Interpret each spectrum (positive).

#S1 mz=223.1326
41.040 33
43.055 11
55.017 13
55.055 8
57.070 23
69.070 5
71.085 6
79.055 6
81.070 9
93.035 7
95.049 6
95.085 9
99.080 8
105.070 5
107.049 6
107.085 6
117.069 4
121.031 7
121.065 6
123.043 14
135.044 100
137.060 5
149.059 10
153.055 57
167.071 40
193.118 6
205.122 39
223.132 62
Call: Composition C13H19O3+; not identified further.
Annotated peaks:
m/z 43.055 C3H7+ (C10H12O3 lost)
m/z 55.017 C3H3O+ (C10H16O2 lost)
m/z 55.055 C4H7+ (C9H12O3 lost)
m/z 57.070 C4H9+ (C9H10O3 lost)
m/z 69.070 C5H9+ (C8H10O3 lost)
m/z 71.085 C5H11+ (C8H8O3 lost)
m/z 79.055 C6H7+ (C7H12O3 lost)
m/z 81.070 C6H9+ (C7H10O3 lost)
m/z 95.049 C6H7O+ (C7H12O2 lost)
m/z 95.085 C7H11+ (C6H8O3 lost)
m/z 99.080 C6H11O+ (C7H8O2 lost)
m/z 105.070 C8H9+ (C5H10O3 lost)
m/z 107.049 C7H7O+ (C6H12O2 lost)
m/z 107.085 C8H11+ (C5H8O3 lost)
m/z 117.069 C9H9+ (C4H10O3 lost)
m/z 121.065 C8H9O+ (C5H10O2 lost)
m/z 123.043 C7H7O2+ (C6H12O lost)
m/z 135.044 C8H7O2+ (C5H12O lost)
m/z 137.060 C8H9O2+ (C5H10O lost)
m/z 149.059 C9H9O2+ (C4H10O lost)
m/z 153.055 C8H9O3+ (C5H10 lost)
m/z 167.071 C9H11O3+ (C4H8 lost)
m/z 205.122 C13H17O2+ (H2O lost)
m/z 223.132 C13H19O3+ (precursor)

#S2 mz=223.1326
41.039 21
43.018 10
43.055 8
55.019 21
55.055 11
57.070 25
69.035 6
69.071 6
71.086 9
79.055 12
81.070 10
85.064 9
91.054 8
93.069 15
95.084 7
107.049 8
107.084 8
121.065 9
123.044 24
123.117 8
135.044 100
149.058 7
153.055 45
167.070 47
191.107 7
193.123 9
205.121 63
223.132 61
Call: Composition C13H19O3+; not identified further.
Annotated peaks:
m/z 41.039 C3H5+ (C10H14O3 lost)
m/z 43.018 C2H3O+ (C11H16O2 lost)
m/z 55.019 C3H3O+ (C10H16O2 lost)
m/z 55.055 C4H7+ (C9H12O3 lost)
m/z 57.070 C4H9+ (C9H10O3 lost)
m/z 69.071 C5H9+ (C8H10O3 lost)
m/z 71.086 C5H11+ (C8H8O3 lost)
m/z 79.055 C6H7+ (C7H12O3 lost)
m/z 81.070 C6H9+ (C7H10O3 lost)
m/z 85.064 C5H9O+ (C8H10O2 lost)
m/z 91.054 C7H7+ (C6H12O3 lost)
m/z 93.069 C7H9+ (C6H10O3 lost)
m/z 95.084 C7H11+ (C6H8O3 lost)
m/z 107.049 C7H7O+ (C6H12O2 lost)
m/z 121.065 C8H9O+ (C5H10O2 lost)
m/z 123.044 C7H7O2+ (C6H12O lost)
m/z 123.117 C9H15+ (C4H4O3 lost)
m/z 135.044 C8H7O2+ (C5H12O lost)
m/z 153.055 C8H9O3+ (C5H10 lost)
m/z 167.070 C9H11O3+ (C4H8 lost)
m/z 191.107 C12H15O2+ (CH4O lost)
m/z 205.121 C13H17O2+ (H2O lost)
m/z 223.132 C13H19O3+ (precursor)

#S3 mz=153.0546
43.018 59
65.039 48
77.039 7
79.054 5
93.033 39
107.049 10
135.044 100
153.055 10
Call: Composition C8H9O3+; not identified further.
Annotated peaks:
m/z 43.018 C2H3O+ (C6H6O2 lost)
m/z 65.039 C5H5+ (C3H4O3 lost)
m/z 77.039 C6H5+ (C2H4O3 lost)
m/z 79.054 C6H7+ (C2H2O3 lost)
m/z 93.033 C6H5O+ (C2H4O2 lost)
m/z 107.049 C7H7O+ (CH2O2 lost)
m/z 135.044 C8H7O2+ (H2O lost)
m/z 153.055 C8H9O3+ (precursor)

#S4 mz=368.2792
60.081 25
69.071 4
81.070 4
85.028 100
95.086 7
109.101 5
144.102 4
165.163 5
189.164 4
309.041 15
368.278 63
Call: Lipid: CAR 14:2 (C21H37NO4, [M+H]+).
Annotated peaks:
m/z 60.081 C3H10N+
m/z 81.070 C6H9+
m/z 85.028 C4H5O2+
m/z 95.086 C7H11+
m/z 109.101 C8H13+
m/z 144.102 C7H14NO2+
m/z 165.163 C12H21+
m/z 189.164 C14H21+ (C7H17NO4 lost)
m/z 368.278 C21H38NO4+ (precursor)

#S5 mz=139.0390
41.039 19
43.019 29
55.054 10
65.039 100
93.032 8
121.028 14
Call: Composition C7H7O3+; not identified further.
Annotated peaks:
m/z 41.039 C3H5+ (C4H2O3 lost)
m/z 43.019 C2H3O+ (C5H4O2 lost)
m/z 55.054 C4H7+ (C3O3 lost)
m/z 65.039 C5H5+ (C2H2O3 lost)
m/z 121.028 C7H5O2+ (H2O lost)

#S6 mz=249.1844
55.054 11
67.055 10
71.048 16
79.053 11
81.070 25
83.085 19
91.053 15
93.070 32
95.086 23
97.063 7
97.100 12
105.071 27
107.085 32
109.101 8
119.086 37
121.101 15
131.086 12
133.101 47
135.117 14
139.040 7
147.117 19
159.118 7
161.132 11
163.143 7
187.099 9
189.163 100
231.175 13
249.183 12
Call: Composition C16H25O2+; not identified further.
Annotated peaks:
m/z 55.054 C4H7+ (C12H18O2 lost)
m/z 71.048 C4H7O+ (C12H18O lost)
m/z 79.053 C6H7+ (C10H18O2 lost)
m/z 81.070 C6H9+ (C10H16O2 lost)
m/z 83.085 C6H11+ (C10H14O2 lost)
m/z 93.070 C7H9+ (C9H16O2 lost)
m/z 95.086 C7H11+ (C9H14O2 lost)
m/z 97.100 C7H13+ (C9H12O2 lost)
m/z 105.071 C8H9+ (C8H16O2 lost)
m/z 107.085 C8H11+ (C8H14O2 lost)
m/z 109.101 C8H13+ (C8H12O2 lost)
m/z 119.086 C9H11+ (C7H14O2 lost)
m/z 121.101 C9H13+ (C7H12O2 lost)
m/z 131.086 C10H11+ (C6H14O2 lost)
m/z 133.101 C10H13+ (C6H12O2 lost)
m/z 135.117 C10H15+ (C6H10O2 lost)
m/z 147.117 C11H15+ (C5H10O2 lost)
m/z 161.132 C12H17+ (C4H8O2 lost)
m/z 189.163 C14H21+ (C2H4O2 lost)
m/z 231.175 C16H23O+ (H2O lost)
m/z 249.183 C16H25O2+ (precursor)

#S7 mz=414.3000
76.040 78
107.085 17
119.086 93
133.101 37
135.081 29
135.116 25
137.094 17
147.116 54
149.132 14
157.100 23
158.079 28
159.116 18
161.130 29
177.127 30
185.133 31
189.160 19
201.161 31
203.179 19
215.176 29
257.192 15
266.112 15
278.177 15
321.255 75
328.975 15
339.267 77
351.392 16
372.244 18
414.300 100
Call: Composition C26H40NO3+; not identified further.
Annotated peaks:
m/z 76.040 C2H6NO2+
m/z 107.085 C8H11+
m/z 119.086 C9H11+
m/z 133.101 C10H13+
m/z 135.081 C9H11O+
m/z 135.116 C10H15+
m/z 147.116 C11H15+
m/z 149.132 C11H17+
m/z 157.100 C12H13+
m/z 159.116 C12H15+
m/z 177.127 C12H17O+
m/z 203.179 C15H23+
m/z 339.267 C24H35O+ (C2H5NO2 lost)
m/z 414.300 C26H40NO3+ (precursor)
Chance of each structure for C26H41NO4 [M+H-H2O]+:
CC(CCC(=O)NCC(=O)O)C1CCC2C3CC=C4CC(O)CCC4(C)C3CCC12C (30%)
other (70%)

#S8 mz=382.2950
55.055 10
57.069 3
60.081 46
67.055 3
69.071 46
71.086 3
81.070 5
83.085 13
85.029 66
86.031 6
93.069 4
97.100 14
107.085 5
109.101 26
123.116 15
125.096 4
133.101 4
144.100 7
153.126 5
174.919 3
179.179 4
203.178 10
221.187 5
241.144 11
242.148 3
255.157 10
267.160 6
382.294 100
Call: Composition C22H40NO4+; not identified further.
Annotated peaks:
m/z 55.055 C4H7+
m/z 57.069 C4H9+
m/z 60.081 C3H10N+
m/z 67.055 C5H7+
m/z 69.071 C5H9+
m/z 71.086 C5H11+
m/z 81.070 C6H9+
m/z 83.085 C6H11+
m/z 85.029 C4H5O2+
m/z 97.100 C7H13+
m/z 107.085 C8H11+
m/z 109.101 C8H13+
m/z 123.116 C9H15+
m/z 125.096 C8H13O+
m/z 133.101 C10H13+
m/z 153.126 C10H17O+
m/z 179.179 C13H23+
m/z 203.178 C15H23+ (C7H17NO4 lost)
m/z 241.144 C13H21O4+ (C9H19N lost)
m/z 255.157 C14H23O4+ (C8H17N lost)
m/z 267.160 C15H23O4+ (C7H17N lost)
m/z 382.294 C22H40NO4+ (precursor)

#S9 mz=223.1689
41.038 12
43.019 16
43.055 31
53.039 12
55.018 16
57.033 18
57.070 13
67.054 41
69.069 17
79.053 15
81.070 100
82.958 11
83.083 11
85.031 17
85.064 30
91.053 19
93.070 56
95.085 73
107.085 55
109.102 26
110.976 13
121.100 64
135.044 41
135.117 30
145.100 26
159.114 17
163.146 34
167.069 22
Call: Composition C14H23O2+; not identified further.
Annotated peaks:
m/z 41.038 C3H5+ (C11H18O2 lost)
m/z 43.019 C2H3O+ (C12H20O lost)
m/z 43.055 C3H7+ (C11H16O2 lost)
m/z 53.039 C4H5+ (C10H18O2 lost)
m/z 55.018 C3H3O+ (C11H20O lost)
m/z 57.033 C3H5O+ (C11H18O lost)
m/z 57.070 C4H9+ (C10H14O2 lost)
m/z 67.054 C5H7+ (C9H16O2 lost)
m/z 69.069 C5H9+ (C9H14O2 lost)
m/z 79.053 C6H7+ (C8H16O2 lost)
m/z 81.070 C6H9+ (C8H14O2 lost)
m/z 85.064 C5H9O+ (C9H14O lost)
m/z 91.053 C7H7+ (C7H16O2 lost)
m/z 93.070 C7H9+ (C7H14O2 lost)
m/z 95.085 C7H11+ (C7H12O2 lost)
m/z 107.085 C8H11+ (C6H12O2 lost)
m/z 109.102 C8H13+ (C6H10O2 lost)
m/z 121.100 C9H13+ (C5H10O2 lost)
m/z 135.117 C10H15+ (C4H8O2 lost)
m/z 145.100 C11H13+ (C3H10O2 lost)
Chance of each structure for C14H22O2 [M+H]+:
Rishitin, C=C(C)C1CCC2=C(C1)C(C)C(O)C(O)C2 (7%)
methyl 3-(4-methylpent-3-enyl)cyclohex-3-ene-1-carboxylate, COC(=O)C1CCC=C(CCC=C(C)C)C1 (4%)
other (89%)

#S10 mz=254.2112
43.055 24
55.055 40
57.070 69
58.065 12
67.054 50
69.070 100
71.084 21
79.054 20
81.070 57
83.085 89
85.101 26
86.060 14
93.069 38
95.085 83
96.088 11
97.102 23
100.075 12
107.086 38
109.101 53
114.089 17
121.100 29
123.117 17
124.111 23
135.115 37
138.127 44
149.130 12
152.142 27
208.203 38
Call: Level 3: related to the [M+H]+ ion of Azacyclotridecan-2-one, O=C1CCCCCCCCCCCN1, with +C3H4O (+56.0262 Da). So [M+H]+ of C15H27NO2. The scaffold is a hypothesis. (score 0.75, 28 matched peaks).
Annotated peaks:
m/z 55.055 C4H7+ (C11H21NO2 lost)
m/z 57.070 C4H9+ (C11H19NO2 lost)
m/z 58.065 C3H8N+ (C12H20O2 lost)
m/z 67.054 C5H7+ (C10H21NO2 lost)
m/z 69.070 C5H9+ (C10H19NO2 lost)
m/z 79.054 C6H7+ (C9H21NO2 lost)
m/z 81.070 C6H9+ (C9H19NO2 lost)
m/z 83.085 C6H11+ (C9H17NO2 lost)
m/z 85.101 C6H13+ (C9H15NO2 lost)
m/z 86.060 C4H8NO+ (C11H20O lost)
m/z 93.069 C7H9+ (C8H19NO2 lost)
m/z 95.085 C7H11+ (C8H17NO2 lost)
m/z 97.102 C7H13+ (C8H15NO2 lost)
m/z 100.075 C5H10NO+ (C10H18O lost)
m/z 107.086 C8H11+ (C7H17NO2 lost)
m/z 109.101 C8H13+ (C7H15NO2 lost)
m/z 124.111 C8H14N+ (C7H14O2 lost)
m/z 138.127 C9H16N+ (C6H12O2 lost)

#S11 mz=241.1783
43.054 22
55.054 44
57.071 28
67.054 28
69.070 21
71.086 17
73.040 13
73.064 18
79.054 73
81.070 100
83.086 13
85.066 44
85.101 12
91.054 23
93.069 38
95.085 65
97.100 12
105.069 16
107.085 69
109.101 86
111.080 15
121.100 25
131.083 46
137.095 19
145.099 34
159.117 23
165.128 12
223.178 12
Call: Composition C14H25O3+; not identified further.
Annotated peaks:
m/z 43.054 C3H7+ (C11H18O3 lost)
m/z 55.054 C4H7+ (C10H18O3 lost)
m/z 57.071 C4H9+ (C10H16O3 lost)
m/z 67.054 C5H7+ (C9H18O3 lost)
m/z 69.070 C5H9+ (C9H16O3 lost)
m/z 71.086 C5H11+ (C9H14O3 lost)
m/z 73.064 C4H9O+ (C10H16O2 lost)
m/z 79.054 C6H7+ (C8H18O3 lost)
m/z 81.070 C6H9+ (C8H16O3 lost)
m/z 83.086 C6H11+ (C8H14O3 lost)
m/z 85.101 C6H13+ (C8H12O3 lost)
m/z 91.054 C7H7+ (C7H18O3 lost)
m/z 93.069 C7H9+ (C7H16O3 lost)
m/z 95.085 C7H11+ (C7H14O3 lost)
m/z 97.100 C7H13+ (C7H12O3 lost)
m/z 105.069 C8H9+ (C6H16O3 lost)
m/z 107.085 C8H11+ (C6H14O3 lost)
m/z 109.101 C8H13+ (C6H12O3 lost)
m/z 111.080 C7H11O+ (C7H14O2 lost)
m/z 121.100 C9H13+ (C5H12O3 lost)
m/z 137.095 C9H13O+ (C5H12O2 lost)
m/z 159.117 C12H15+ (C2H10O3 lost)
m/z 165.128 C11H17O+ (C3H8O2 lost)

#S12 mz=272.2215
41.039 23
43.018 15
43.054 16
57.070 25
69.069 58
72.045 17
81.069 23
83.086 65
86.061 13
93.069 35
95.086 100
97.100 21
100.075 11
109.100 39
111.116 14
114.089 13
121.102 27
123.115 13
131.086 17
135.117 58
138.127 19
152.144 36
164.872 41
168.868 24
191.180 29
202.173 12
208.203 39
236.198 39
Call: Composition C15H30NO3+; not identified further.
Annotated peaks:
m/z 41.039 C3H5+
m/z 43.018 C2H3O+
m/z 43.054 C3H7+
m/z 57.070 C4H9+
m/z 69.069 C5H9+
m/z 72.045 C3H6NO+
m/z 81.069 C6H9+ (C9H21NO3 lost)
m/z 83.086 C6H11+ (C9H19NO3 lost)
m/z 86.061 C4H8NO+ (C11H22O2 lost)
m/z 93.069 C7H9+ (C8H21NO3 lost)
m/z 95.086 C7H11+ (C8H19NO3 lost)
m/z 100.075 C5H10NO+ (C10H20O2 lost)
m/z 109.100 C8H13+ (C7H17NO3 lost)
m/z 111.116 C8H15+ (C7H15NO3 lost)
m/z 121.102 C9H13+ (C6H17NO3 lost)
m/z 135.117 C10H15+ (C5H15NO3 lost)
m/z 138.127 C9H16N+ (C6H14O3 lost)
m/z 152.144 C10H18N+ (C5H12O3 lost)

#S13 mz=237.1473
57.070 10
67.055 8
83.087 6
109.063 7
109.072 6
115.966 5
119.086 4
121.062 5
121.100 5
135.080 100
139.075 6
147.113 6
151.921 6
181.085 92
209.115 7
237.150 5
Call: Composition C14H21O3+; not identified further.
Annotated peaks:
m/z 57.070 C4H9+ (C10H12O3 lost)
m/z 67.055 C5H7+ (C9H14O3 lost)
m/z 119.086 C9H11+ (C5H10O3 lost)
m/z 121.100 C9H13+ (C5H8O3 lost)
m/z 135.080 C9H11O+ (C5H10O2 lost)
m/z 139.075 C8H11O2+ (C6H10O lost)
m/z 181.085 C10H13O3+ (C4H8 lost)
m/z 237.150 C14H21O3+ (precursor)

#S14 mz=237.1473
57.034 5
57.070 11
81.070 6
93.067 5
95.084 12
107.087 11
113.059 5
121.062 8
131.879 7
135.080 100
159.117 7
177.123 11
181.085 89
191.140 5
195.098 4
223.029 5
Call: Composition C14H21O3+; not identified further.
Annotated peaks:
m/z 57.034 C3H5O+ (C11H16O2 lost)
m/z 57.070 C4H9+ (C10H12O3 lost)
m/z 81.070 C6H9+ (C8H12O3 lost)
m/z 113.059 C6H9O2+ (C8H12O lost)
m/z 135.080 C9H11O+ (C5H10O2 lost)
m/z 159.117 C12H15+ (C2H6O3 lost)
m/z 181.085 C10H13O3+ (C4H8 lost)

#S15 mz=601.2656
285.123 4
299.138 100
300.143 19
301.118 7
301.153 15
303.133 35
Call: Composition C33H37N4O7+; not identified further. Class: Tetrapyrroles and derivatives.
Annotated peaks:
m/z 285.123 C16H17N2O3+
m/z 299.138 C17H19N2O3+
m/z 301.118 C16H17N2O4+
m/z 301.153 C17H21N2O3+
m/z 303.133 C16H19N2O4+

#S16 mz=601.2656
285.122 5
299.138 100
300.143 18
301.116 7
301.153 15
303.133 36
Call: Composition C33H37N4O7+; not identified further. Class: Tetrapyrroles and derivatives.
Annotated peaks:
m/z 285.122 C16H17N2O3+
m/z 299.138 C17H19N2O3+
m/z 301.116 C16H17N2O4+
m/z 301.153 C17H21N2O3+
m/z 303.133 C16H19N2O4+

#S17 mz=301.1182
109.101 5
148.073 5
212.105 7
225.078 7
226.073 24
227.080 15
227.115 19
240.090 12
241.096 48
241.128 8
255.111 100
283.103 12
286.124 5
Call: Ion C16H17N2O4+, likely [M+H]+ of C16H16N2O4; structure open.
Annotated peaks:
m/z 109.101 C8H13+ (C8H4N2O4 lost)
m/z 226.073 C13H10N2O2+•
m/z 227.080 C13H11N2O2+ (C3H6O2 lost)
m/z 240.090 C14H12N2O2+•
m/z 241.096 C14H13N2O2+ (C2H4O2 lost)
m/z 255.111 C15H15N2O2+ (CH2O2 lost)

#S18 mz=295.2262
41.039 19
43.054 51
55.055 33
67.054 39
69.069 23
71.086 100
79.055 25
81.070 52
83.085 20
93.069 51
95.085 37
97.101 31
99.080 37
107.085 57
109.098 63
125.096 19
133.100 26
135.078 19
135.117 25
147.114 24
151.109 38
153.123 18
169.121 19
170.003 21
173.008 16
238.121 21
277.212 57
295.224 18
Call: Composition C18H31O3+; not identified further.
Annotated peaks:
m/z 41.039 C3H5+
m/z 43.054 C3H7+
m/z 55.055 C4H7+
m/z 67.054 C5H7+
m/z 71.086 C5H11+
m/z 79.055 C6H7+
m/z 81.070 C6H9+
m/z 83.085 C6H11+
m/z 93.069 C7H9+
m/z 95.085 C7H11+
m/z 97.101 C7H13+ (C11H18O3 lost)
m/z 99.080 C6H11O+ (C12H20O2 lost)
m/z 107.085 C8H11+ (C10H20O3 lost)
m/z 125.096 C8H13O+ (C10H18O2 lost)
m/z 133.100 C10H13+ (C8H18O3 lost)
m/z 135.117 C10H15+ (C8H16O3 lost)
m/z 169.121 C10H17O2+ (C8H14O lost)
m/z 295.224 C18H31O3+ (precursor)

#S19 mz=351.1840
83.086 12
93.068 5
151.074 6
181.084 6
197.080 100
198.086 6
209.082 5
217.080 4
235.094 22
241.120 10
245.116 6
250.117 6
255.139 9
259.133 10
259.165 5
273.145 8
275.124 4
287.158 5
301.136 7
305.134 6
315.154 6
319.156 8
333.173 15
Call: No confident match or formula.

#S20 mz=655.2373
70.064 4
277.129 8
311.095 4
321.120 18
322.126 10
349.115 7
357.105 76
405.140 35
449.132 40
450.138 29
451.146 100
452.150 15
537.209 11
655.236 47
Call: Unassigned.

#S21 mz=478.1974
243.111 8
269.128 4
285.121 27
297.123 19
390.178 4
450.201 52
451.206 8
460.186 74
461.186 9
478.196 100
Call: Composition C26H28N3O6+; not identified further. Class: Tetrapyrroles and derivatives.
Annotated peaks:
m/z 243.111 C14H15N2O2+
m/z 269.128 C16H17N2O2+
m/z 285.121 C16H17N2O3+ (C10H11NO3 lost)
m/z 297.123 C17H17N2O3+ (C9H11NO3 lost)
m/z 450.201 C25H28N3O5+ (CO lost)
m/z 460.186 C26H26N3O5+ (H2O lost)
m/z 478.196 C26H28N3O6+ (precursor)
Chance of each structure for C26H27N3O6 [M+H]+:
C=CC1=C(C)C(=O)N=C1C=c1[nH]c(=Cc2[nH]c(C=O)c(C)c2CCC(=O)O)c(CCC(=O)O)c1C (in silico) (6%)
C=CC1=C(C)C(C=c2[nH]c(=Cc3[nH]c(C=O)c(C)c3CCC(=O)O)c(CCC(=O)O)c2C)=NC1=O (in silico) (6%)
other (88%)

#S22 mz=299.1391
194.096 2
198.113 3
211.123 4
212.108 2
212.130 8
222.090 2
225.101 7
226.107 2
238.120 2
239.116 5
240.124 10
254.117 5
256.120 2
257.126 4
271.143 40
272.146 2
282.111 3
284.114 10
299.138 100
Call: Formula only (level 4): ion C17H19N2O3+; adduct uncertain.
Annotated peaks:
m/z 194.096 C14H12N+ (C3H7NO3 lost)
m/z 211.123 C14H15N2+ (C3H4O3 lost)
m/z 212.130 C14H16N2+•
m/z 222.090 C15H12NO+ (C2H7NO2 lost)
m/z 225.101 C14H13N2O+ (C3H6O2 lost)
m/z 239.116 C15H15N2O+ (C2H4O2 lost)
m/z 240.124 C15H16N2O+•
m/z 254.117 C16H16NO2+ (CH3NO lost)
m/z 271.143 C16H19N2O2+ (CO lost)
m/z 282.111 C17H16NO3+ (NH3 lost)
m/z 284.114 C16H16N2O3+•
m/z 299.138 C17H19N2O3+ (precursor)

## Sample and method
Organism or sample type: Homo sapiens
MS platform: 6545 Q-TOF LC/MS
Dataset: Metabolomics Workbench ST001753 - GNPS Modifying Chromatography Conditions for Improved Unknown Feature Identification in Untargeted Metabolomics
